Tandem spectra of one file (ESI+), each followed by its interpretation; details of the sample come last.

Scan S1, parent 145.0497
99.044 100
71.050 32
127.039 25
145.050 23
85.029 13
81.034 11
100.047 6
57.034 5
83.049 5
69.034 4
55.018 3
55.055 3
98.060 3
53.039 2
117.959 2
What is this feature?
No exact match. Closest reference: Monomethyl glutaric acid, COC(=O)CCCC(=O)O ([M+H-H2O]+ 129.0546), shifted by +15.9949 (+O). That gives C6H9O4+. Most simply an extra oxygen (hydroxylated or oxidized form), position undetermined. Treat the relationship as a lead only. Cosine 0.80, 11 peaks. Retention time: 0.1 min.

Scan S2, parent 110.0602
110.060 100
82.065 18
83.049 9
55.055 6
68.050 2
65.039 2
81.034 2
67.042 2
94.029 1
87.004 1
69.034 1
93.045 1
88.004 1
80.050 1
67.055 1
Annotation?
Composition C6H8NO+; not identified further. Retention time: 0.1 min.

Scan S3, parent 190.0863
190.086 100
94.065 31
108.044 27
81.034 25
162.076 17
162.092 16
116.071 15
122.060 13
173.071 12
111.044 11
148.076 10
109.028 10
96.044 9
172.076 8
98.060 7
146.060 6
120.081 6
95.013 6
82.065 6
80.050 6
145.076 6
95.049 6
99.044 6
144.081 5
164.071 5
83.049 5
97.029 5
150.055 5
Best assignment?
Tentative composition C11H12NO2+. Retention time: 0.1 min.

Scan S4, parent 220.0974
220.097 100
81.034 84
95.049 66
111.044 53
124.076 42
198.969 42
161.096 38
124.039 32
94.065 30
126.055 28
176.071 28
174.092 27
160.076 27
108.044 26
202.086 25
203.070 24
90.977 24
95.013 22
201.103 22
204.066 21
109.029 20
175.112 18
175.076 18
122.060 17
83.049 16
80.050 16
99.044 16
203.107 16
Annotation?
Composition C12H14NO3+; not identified further. Retention time: 0.1 min.

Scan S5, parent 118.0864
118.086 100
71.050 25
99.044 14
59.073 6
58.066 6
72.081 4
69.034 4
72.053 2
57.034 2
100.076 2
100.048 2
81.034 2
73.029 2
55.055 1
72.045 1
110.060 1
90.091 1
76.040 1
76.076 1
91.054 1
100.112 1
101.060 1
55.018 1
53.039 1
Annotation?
Composition C5H12NO2+; not identified further. Retention time: 0.1 min.

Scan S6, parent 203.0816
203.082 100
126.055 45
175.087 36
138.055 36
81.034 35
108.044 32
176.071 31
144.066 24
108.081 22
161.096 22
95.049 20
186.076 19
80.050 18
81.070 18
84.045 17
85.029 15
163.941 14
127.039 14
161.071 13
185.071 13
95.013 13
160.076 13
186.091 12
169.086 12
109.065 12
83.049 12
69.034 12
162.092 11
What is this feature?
Tentative composition C11H11N2O2+. Retention time: 0.3 min.

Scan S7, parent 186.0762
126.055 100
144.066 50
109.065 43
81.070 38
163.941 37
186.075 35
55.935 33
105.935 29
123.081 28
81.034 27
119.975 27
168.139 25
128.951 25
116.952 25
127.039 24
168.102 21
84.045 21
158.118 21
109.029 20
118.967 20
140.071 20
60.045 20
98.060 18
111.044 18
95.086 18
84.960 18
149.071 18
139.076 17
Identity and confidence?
Composition C8H12NO4+; not identified further. Retention time: 0.5 min.

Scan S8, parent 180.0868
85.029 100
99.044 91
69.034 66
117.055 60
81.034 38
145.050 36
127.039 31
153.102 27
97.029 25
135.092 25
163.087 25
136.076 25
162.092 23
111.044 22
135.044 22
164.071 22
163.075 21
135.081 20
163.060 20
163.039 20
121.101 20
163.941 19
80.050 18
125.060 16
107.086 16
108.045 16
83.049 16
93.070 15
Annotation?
Composition C6H14NO5+; not identified further. Retention time: 0.9 min.

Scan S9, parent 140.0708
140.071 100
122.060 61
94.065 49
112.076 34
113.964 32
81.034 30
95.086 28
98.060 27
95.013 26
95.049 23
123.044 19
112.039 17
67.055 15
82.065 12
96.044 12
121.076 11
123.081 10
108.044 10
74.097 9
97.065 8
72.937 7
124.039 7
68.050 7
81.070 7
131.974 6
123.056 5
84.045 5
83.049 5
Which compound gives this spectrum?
Composition C7H10NO2+; not identified further. Retention time: 0.9 min.

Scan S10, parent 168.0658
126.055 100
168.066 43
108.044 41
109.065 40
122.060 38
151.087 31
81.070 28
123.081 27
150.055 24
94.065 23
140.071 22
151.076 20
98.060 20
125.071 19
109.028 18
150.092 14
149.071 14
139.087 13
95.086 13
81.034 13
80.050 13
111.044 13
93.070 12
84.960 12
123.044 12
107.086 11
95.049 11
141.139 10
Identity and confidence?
Composition C8H10NO3+; not identified further. Retention time: 0.9 min.

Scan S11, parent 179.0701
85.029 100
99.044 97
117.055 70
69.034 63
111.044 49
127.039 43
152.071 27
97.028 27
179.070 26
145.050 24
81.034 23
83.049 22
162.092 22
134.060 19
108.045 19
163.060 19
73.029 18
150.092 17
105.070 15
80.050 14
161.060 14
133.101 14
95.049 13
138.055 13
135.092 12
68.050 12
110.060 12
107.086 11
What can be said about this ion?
The ion is best explained as C10H11O3+. Retention time: 1.0 min.

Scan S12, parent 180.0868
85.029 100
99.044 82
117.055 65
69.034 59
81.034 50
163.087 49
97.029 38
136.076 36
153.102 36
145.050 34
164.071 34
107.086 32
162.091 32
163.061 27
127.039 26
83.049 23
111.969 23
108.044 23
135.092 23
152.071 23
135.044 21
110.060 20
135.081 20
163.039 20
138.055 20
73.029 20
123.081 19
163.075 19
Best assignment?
Composition C6H14NO5+; not identified further. Retention time: 1.4 min.

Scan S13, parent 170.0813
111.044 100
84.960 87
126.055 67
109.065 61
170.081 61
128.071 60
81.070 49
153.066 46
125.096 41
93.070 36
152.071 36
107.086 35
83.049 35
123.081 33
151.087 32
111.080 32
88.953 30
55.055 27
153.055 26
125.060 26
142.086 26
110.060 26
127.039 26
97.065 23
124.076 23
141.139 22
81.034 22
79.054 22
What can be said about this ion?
Composition C8H12NO3+; not identified further. Retention time: 1.8 min.

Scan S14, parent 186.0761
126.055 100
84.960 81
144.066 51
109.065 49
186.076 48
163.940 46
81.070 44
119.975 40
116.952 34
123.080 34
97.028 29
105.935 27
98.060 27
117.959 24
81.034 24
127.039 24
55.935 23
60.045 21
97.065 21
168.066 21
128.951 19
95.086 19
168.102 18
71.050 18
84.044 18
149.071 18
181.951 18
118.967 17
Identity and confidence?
Composition C8H12NO4+; not identified further. Retention time: 2.3 min.

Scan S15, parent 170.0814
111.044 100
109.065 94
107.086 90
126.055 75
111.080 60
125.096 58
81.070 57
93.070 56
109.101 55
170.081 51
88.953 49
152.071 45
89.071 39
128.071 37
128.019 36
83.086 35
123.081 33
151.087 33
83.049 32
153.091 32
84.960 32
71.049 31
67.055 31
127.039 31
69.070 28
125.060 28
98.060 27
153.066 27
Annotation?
Composition C8H12NO3+; not identified further. Retention time: 2.4 min.

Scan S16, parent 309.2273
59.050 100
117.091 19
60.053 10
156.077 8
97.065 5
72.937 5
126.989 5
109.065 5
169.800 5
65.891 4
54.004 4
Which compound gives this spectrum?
Ion C15H33O6+, likely [M+H]+ of C15H32O6; structure open. Class: Organooxygen compounds. Retention time: 2.9 min.
Chance of each structure for C15H32O6 [M+H]+: 0.28 PPG (5), CC(O)COC(C)COC(C)COC(C)COC(C)CO | 0.08 CC(O)COCC(C)OC(C)COCC(C)OC(C)CO | 0.04 CC(O)COC(C)COCC(C)OCC(C)OCC(C)O | 0.03 OCCCOCCCOCCCOCCCOCCCO | 0.57 something else

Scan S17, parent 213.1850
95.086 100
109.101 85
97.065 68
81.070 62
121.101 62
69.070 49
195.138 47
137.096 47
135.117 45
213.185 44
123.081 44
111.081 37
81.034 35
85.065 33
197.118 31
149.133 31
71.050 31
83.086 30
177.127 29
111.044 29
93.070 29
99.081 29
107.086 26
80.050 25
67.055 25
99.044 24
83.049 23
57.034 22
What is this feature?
Ion C13H25O2+, likely [M+H]+ of C13H24O2; structure open. Retention time: 3.2 min.

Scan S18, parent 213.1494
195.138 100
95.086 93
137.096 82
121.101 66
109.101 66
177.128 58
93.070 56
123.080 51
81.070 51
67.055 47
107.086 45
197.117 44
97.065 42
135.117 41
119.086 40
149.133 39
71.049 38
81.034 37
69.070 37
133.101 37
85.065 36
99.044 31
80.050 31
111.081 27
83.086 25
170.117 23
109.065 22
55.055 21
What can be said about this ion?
Composition C12H21O3+; not identified further. Retention time: 3.3 min.

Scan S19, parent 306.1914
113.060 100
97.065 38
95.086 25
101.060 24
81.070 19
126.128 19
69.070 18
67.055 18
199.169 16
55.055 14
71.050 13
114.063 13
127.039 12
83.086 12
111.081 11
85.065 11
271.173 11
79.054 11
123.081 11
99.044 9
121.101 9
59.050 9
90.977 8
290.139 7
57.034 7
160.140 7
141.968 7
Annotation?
Ion C14H28NO6+, likely [M+NH4]+ of C14H24O6; structure open. Retention time: 3.3 min.

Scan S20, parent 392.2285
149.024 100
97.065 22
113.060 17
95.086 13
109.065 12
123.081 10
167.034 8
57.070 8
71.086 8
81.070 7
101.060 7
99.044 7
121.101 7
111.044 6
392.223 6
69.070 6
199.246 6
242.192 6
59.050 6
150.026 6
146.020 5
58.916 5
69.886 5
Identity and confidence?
Ion C18H34NO8+, likely [M+NH4]+ of C18H30O8; structure open. Retention time: 3.4 min.

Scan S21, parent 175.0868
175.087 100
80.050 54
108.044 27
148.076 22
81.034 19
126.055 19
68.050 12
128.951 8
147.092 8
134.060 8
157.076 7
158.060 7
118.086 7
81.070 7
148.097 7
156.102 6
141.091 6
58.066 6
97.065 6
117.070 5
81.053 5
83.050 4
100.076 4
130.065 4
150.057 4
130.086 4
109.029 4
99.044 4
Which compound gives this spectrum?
Composition C10H11N2O+; not identified further. Retention time: 3.5 min.

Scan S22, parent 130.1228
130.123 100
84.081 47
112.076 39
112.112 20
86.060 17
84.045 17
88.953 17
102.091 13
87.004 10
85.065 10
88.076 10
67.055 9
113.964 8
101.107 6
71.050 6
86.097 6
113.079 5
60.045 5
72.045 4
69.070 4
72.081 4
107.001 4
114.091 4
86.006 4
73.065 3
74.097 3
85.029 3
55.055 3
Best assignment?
Ion C7H16NO+, likely [M+H]+ of C7H15NO; structure open. Retention time: 3.8 min.
Chance of each structure for C7H15NO [M+H]+: 0.23 OCCN1CCCCC1 | 0.08 2-piperidin-4-ylethanol, OCCC1CCNCC1 | 0.05 2-(Piperidin-2-yl)ethanol, OCCC1CCCCN1 | 0.64 something else

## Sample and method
Mass spectrometer: Q Exactive
Sample: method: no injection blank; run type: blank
Tags: Human milk, Breastmilk
MassIVE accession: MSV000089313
